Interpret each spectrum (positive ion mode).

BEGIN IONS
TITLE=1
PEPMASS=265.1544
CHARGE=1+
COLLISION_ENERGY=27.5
55.0545 15 C4H7+
72.0807 100 C4H10N+
85.0282 4
117.0333 11 C8H5O+
120.0805 17 C8H10N+
145.0282 28 C9H5O2+
149.0594 4 C9H9O2+
166.0862 7 C9H12NO2+ (loss of C5H9NO)
177.0543 32 C10H9O3+ (loss of C4H12N2)
181.0495 5
265.1545 7 precursor
END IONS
The ion is C14H21N2O3+. Class: Cinnamic acids and derivatives.

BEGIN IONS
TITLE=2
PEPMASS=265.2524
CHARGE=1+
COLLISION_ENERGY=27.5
53.0389 3 C4H5+
55.0545 79 C4H7+
57.0338 4 C3H5O+
57.0702 26 C4H9+
67.0543 69 C5H7+
69.0698 100 C5H9+
71.0855 8 C5H11+
79.0541 38 C6H7+
81.0697 65 C6H9+
83.0854 58 C6H11+
85.0283 7
85.1012 4 C6H13+
91.0540 4 C7H7+
93.0697 40 C7H9+
93.8962 4
95.0854 65 C7H11+
97.0645 7 C6H9O+
97.1012 28 C7H13+
107.0852 24 C8H11+
109.1010 27 C8H13+
111.0802 5 C7H11O+
121.1009 42 C9H13+
122.0710 6
135.1167 31 C10H15+
139.1119 4 C9H15O+
149.1330 6 C11H17+
247.2413 25 C18H31+ (loss of H2O)
265.2523 70 precursor
END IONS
[M+H-H2O]+ of FA 18:1, C18H34O2; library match, given at the level the spectrum supports. Double-bond position and branching are not determined. Belongs to fatty acid.

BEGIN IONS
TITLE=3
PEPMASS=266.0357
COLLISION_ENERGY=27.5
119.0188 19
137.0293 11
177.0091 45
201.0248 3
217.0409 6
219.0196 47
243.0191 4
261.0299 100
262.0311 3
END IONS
Unknown.

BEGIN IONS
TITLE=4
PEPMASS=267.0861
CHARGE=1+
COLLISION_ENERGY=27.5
89.0384 19 C7H5+
117.0333 57 C8H5O+
134.0359 5
135.0439 5 C8H7O2+
145.0283 100 C9H5O2+
149.0596 20 C9H9O2+
177.0543 77 C10H9O3+ (loss of C3H6O3)
END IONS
C13H15O6+; most likely C13H14O6 as [M+H]+. No structure assigned. Class: Cinnamic acids and derivatives.

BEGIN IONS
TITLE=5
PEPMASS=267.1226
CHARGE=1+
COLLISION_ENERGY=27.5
55.0544 7 C4H7+
69.0698 5 C5H9+
79.0539 5 C6H7+
81.0697 6 C6H9+
91.0542 15 C7H7+
93.0698 6 C7H9+
105.0699 9 C8H9+
115.0540 9 C9H7+
116.0619 6
117.0695 7 C9H9+
128.0617 17 C10H8+•
129.0697 35 C10H9+
131.0854 28 C10H11+
141.0696 15 C11H9+
142.0777 6
143.0856 5 C11H11+
144.0571 18 C10H8O+•
145.0643 10 C10H9O+
146.0726 7
156.0568 5
157.0647 15 C11H9O+
159.0803 46 C11H11O+
161.0594 6 C10H9O2+
161.0959 11 C11H13O+
170.0723 12 C12H10O+•
171.0799 9 C12H11O+ (loss of C2H8O4)
172.0519 6
173.0597 6 C11H9O2+ (loss of C3H10O3)
187.0751 23 C12H11O2+ (loss of C2H8O3)
189.0544 5 C11H9O3+ (loss of C3H10O2)
189.0900 11 C12H13O2+ (loss of C2H6O3)
203.0703 11 C12H11O3+ (loss of C2H8O2)
204.0780 19 C12H12O3+•
216.0784 6
231.1003 8 C14H15O3+ (loss of 2 H2O)
249.1117 100 C14H17O4+ (loss of H2O)
END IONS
The ion is C14H19O5+.

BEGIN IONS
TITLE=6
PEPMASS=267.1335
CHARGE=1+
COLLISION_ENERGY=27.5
56.0497 24 C3H6N+
57.0700 5
74.0599 100 C3H8NO+
84.0443 5 C4H6NO+
91.0541 3 C7H7+
120.0806 72 C8H10N+
130.0650 9
136.0616 15
146.0599 5
166.0860 23 C9H12NO2+
192.0739 5
221.1284 4 C12H17N2O2+ (loss of CH2O2)
267.1344 8 precursor
END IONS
C13H18N2O4, [M+H]+: H-Thr-Phe-OH or an isomer (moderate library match). CC(O)C(N)C(=O)NC(Cc1ccccc1)C(=O)O. (Organic acids and derivatives / Carboxylic acids and derivatives).

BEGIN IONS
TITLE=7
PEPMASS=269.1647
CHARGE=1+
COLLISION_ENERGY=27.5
56.9650 8
72.0443 17 C3H6NO+
91.0541 100 C7H7+
107.0853 9 C8H11+
108.0888 4
135.0802 6 C9H11O+
136.1118 3
181.1016 4
269.1633 3 precursor
END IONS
C17H21N2O+; most likely C17H20N2O as [M+H]+. No structure assigned. Class: Benzene and substituted derivatives.
Chance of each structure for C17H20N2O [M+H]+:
  0.48 1,1-dibenzyl-3,3-dimethylurea, CN(C)C(=O)N(Cc1ccccc1)Cc1ccccc1
  0.52 other

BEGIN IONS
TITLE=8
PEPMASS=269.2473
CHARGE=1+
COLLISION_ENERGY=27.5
53.0024 5 C3HO+
55.0180 5 C3H3O+
55.0545 60 C4H7+
57.0701 33 C4H9+
67.0542 26 C5H7+
69.0699 100 C5H9+
71.0854 11 C5H11+
79.0541 31 C6H7+
81.0698 49 C6H9+
83.0854 60 C6H11+
85.1007 6 C6H13+
93.0697 47 C7H9+
95.0852 39 C7H11+
97.0646 27 C6H9O+
97.1011 31 C7H13+
104.9923 28
107.0853 30 C8H11+
109.1012 10 C8H13+
121.1011 25 C9H13+
123.1167 7 C9H15+
125.0960 6 C8H13O+
135.1164 27 C10H15+
149.1328 7
163.1476 6
169.1756 5
219.2107 35 C16H27+ (loss of CH6O2)
237.2212 11 C16H29O+ (loss of CH4O)
END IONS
The ion is C17H33O2+. Class: Fatty Acyls.

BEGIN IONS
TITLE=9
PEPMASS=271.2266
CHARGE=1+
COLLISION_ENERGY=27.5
55.0545 100 C4H7+
57.0700 9 C4H9+
62.0127 6
67.0543 59 C5H7+
68.0383 5
69.0700 98 C5H9+
79.0540 26 C6H7+
81.0697 82 C6H9+
83.0855 54 C6H11+
91.0540 30 C7H7+
93.0697 44 C7H9+
95.0853 85 C7H11+
97.0646 6 C6H9O+
97.1012 48 C7H13+
105.0701 13 C8H9+
107.0853 14 C8H11+
109.1009 29 C8H13+
119.0856 27 C9H11+
121.1009 22 C9H13+
123.1162 7 C9H15+
133.1012 9 C10H13+
135.1165 14 C10H15+
139.9148 6
147.1165 7 C11H15+
217.1951 9 C16H25+ (loss of 3 H2O)
236.8893 7
END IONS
The ion is C16H31O3+. Class: Fatty Acyls.

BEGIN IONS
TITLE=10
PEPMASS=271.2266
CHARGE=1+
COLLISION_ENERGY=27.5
55.0545 32 C4H7+
56.9650 4
57.0700 16 C4H9+
67.0543 65 C5H7+
67.9543 3
69.0698 35 C5H9+
71.0853 8 C5H11+
79.0543 6 C6H7+
81.0697 87 C6H9+
83.0854 8 C6H11+
93.0696 8 C7H9+
95.0853 100 C7H11+
97.1009 8 C7H13+
109.1008 39 C8H13+
119.0847 4 C9H11+
121.1010 5 C9H13+
123.1165 7 C9H15+
133.1009 5 C10H13+
137.1322 5 C10H17+
187.0742 4
199.0453 6
207.2098 5 C15H27+ (loss of CH2O2 + H2O)
217.1950 17 C16H25+ (loss of 3 H2O)
235.2048 8 C16H27O+ (loss of 2 H2O)
END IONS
Level 4: C16H30O3 | [M+H]+.

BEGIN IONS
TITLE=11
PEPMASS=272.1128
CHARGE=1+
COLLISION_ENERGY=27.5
56.9650 16
57.0338 4 C3H5O+
61.0285 6 C2H5O2+
69.0335 10 C4H5O+
70.0651 4 C4H8N+
81.0334 4 C5H5O+
84.9597 5
85.0283 24 C4H5O2+
92.0493 8 C6H6N+
97.0282 9 C5H5O2+
98.9751 6
110.0599 100 C6H8NO+
116.0705 4
116.9856 5
127.0389 4
134.0596 3
134.9963 3
143.0014 5
161.0118 11
177.0069 4
179.0226 3
END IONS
C12H18NO6+; most likely C12H17NO6 as [M+H]+. No structure assigned. Class: Organooxygen compounds.
Chance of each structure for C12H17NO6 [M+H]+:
  0.48 2-(2-aminophenoxy)-6-(hydroxymethyl)oxane-3,4,5-triol, Nc1ccccc1OC1OC(CO)C(O)C(O)C1O
  0.11 P-aminophenyl-alpha-galactopyranoside, Nc1ccc(OC2OC(CO)C(O)C(O)C2O)cc1
  0.41 other

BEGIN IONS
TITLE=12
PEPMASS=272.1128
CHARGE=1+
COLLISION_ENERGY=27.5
56.9650 18
57.0338 4 C3H5O+
61.0285 5 C2H5O2+
69.0335 10 C4H5O+
70.0650 6 C4H8N+
72.0808 4
73.0283 3
81.0334 5 C5H5O+
84.9596 5
85.0282 25 C4H5O2+
92.0492 8 C6H6N+
97.0282 9 C5H5O2+
98.9752 4
107.0488 4 C7H7O+
110.0599 100 C6H8NO+
116.0704 5 C5H10NO2+
116.9856 5
127.0386 3
134.9960 4
143.0016 5
161.0118 16
177.0063 3
179.0219 5
END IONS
C12H18NO6+; most likely C12H17NO6 as [M+H]+. No structure assigned. Class: Organooxygen compounds.
Chance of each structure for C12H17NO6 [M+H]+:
  0.48 2-(2-aminophenoxy)-6-(hydroxymethyl)oxane-3,4,5-triol, Nc1ccccc1OC1OC(CO)C(O)C(O)C1O
  0.11 P-aminophenyl-alpha-galactopyranoside, Nc1ccc(OC2OC(CO)C(O)C(O)C2O)cc1
  0.41 other

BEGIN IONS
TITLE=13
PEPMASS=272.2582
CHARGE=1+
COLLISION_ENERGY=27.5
56.0496 3
57.0701 18 C4H9+
58.0654 11 C3H8N+
70.0653 9 C4H8N+
71.0854 7 C5H11+
72.0806 4
86.0599 35 C4H8NO+
100.0755 48 C5H10NO+
118.0860 5 C5H12NO2+
254.2473 100 C16H32NO+ (loss of H2O)
272.2578 31 precursor
END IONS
The ion is C16H34NO2+.

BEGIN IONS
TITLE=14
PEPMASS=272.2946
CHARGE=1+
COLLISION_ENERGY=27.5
55.0543 2
57.0701 51 C4H9+
58.0652 6 C3H8N+
62.0602 34 C2H8NO+
67.0542 2 C5H7+
69.0697 2
71.0854 24 C5H11+
85.1010 10 C6H13+
90.0547 8
104.1067 6 C5H14NO+
105.0693 2
174.9863 2
272.2942 100 precursor
END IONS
C17H38NO+; most likely C17H37NO as [M+H]+. No structure assigned.
Chance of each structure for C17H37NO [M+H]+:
  0.12 CCCCCCCCCCCCCC(C)NCCO (in silico)
  0.10 2-pentadecoxyethanamine, CCCCCCCCCCCCCCCOCCN
  0.78 other

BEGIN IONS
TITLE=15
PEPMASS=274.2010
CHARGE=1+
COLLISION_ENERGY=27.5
55.0545 3 C4H7+
56.9650 12
57.0700 2
67.0543 8 C5H7+
69.0336 2
69.0699 2
70.0651 32 C4H8N+
79.0540 8 C6H7+
81.0699 9 C6H9+
83.0488 2
84.0444 3 C4H6NO+
84.0809 3 C5H10N+
86.0962 3 C5H12N+
91.0541 3 C7H7+
93.0698 9 C7H9+
94.0649 2
95.0852 10 C7H11+
96.0805 3 C6H10N+
98.9754 4
105.0694 2 C8H9+
107.0853 3 C8H11+
109.1010 2
116.9858 9
119.0851 2
132.9585 2
134.9964 9
150.9687 8
191.9716 2
194.1904 21 C13H24N+ (loss of CH4O4)
196.1695 60 C12H22NO+ (loss of C2H6O3)
214.1814 3
220.1689 4 C14H22NO+ (loss of 3 H2O)
238.1800 10 C14H24NO2+ (loss of 2 H2O)
256.1905 47 C14H26NO3+ (loss of H2O)
274.2010 100 precursor
END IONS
C14H28NO4+; most likely C14H27NO4 as [M+H]+. No structure assigned.
Chance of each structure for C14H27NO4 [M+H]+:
  0.20 CC1NC(CCCCCC(O)CC(=O)O)CCC1O (in silico)
  0.80 other

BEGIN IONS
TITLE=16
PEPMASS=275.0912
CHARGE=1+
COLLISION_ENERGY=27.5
67.0543 3
108.0204 5
141.0545 10 C7H9O3+
151.0389 100 C8H7O3+
151.0501 13
275.0910 11 precursor
END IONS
C15H15O5+; most likely C15H14O5 as [M+H]+. No structure assigned.
Chance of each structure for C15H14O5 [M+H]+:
  0.19 2,2`-Dihydroxy-4,4`-dimethoxybenzophenone, COc1ccc(C(=O)c2ccc(OC)cc2O)c(O)c1
  0.81 other

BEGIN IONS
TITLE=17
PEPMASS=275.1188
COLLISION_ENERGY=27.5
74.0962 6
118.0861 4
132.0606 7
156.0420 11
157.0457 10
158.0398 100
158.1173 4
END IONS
No confident match or formula.

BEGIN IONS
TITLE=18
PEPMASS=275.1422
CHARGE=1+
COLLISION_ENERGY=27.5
55.0544 9 C4H7+
56.0497 25 C3H6N+
56.9649 10
57.0699 9 C4H9+
58.9951 20 C2H3S+
67.0543 29 C5H7+
69.0698 20 C5H9+
70.0650 11 C4H8N+
76.0214 14 C2H6NS+
79.0539 15 C6H7+
81.0696 10 C6H9+
86.0057 73 C3H4NS+
86.9896 17 C3H3OS+
91.0542 19 C7H7+
93.0697 41 C7H9+
95.0852 17 C7H11+
97.0104 47 C5H5S+
98.9751 8
107.0852 10 C8H11+
109.1012 20 C8H13+
116.9855 9
119.0851 12 C9H11+
132.0112 56 C4H6NO2S+
134.9958 9
135.0804 24 C9H11O+
137.0958 7 C9H13O+
151.0577 15 C9H11S+
154.1224 40 C9H16NO+
169.0673 15 C9H13OS+
177.0729 8 C11H13S+ (loss of CH10N2O3)
195.0837 13 C11H15OS+ (loss of CH8N2O2)
212.1099 47 C11H18NOS+ (loss of CH5NO2)
229.1365 10 C11H21N2OS+ (loss of CH2O2)
230.1202 10 C11H20NO2S+ (loss of CH3NO)
258.1154 21 C12H20NO3S+ (loss of NH3)
275.1416 100 precursor
END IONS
C12H23N2O3S+; most likely C12H22N2O3S as [M+H]+. No structure assigned. Class: Carboxylic acids and derivatives.
Chance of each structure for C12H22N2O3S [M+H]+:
  0.13 NC(=O)CCCCCCCC1NC(C(=O)O)CS1 (in silico)
  0.87 other

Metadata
Study organism: Triticum aestivum
Instrument: Q Exactive
Study: Reference metabolome of Triticum aestivum, several tissues, redundant spectra removed
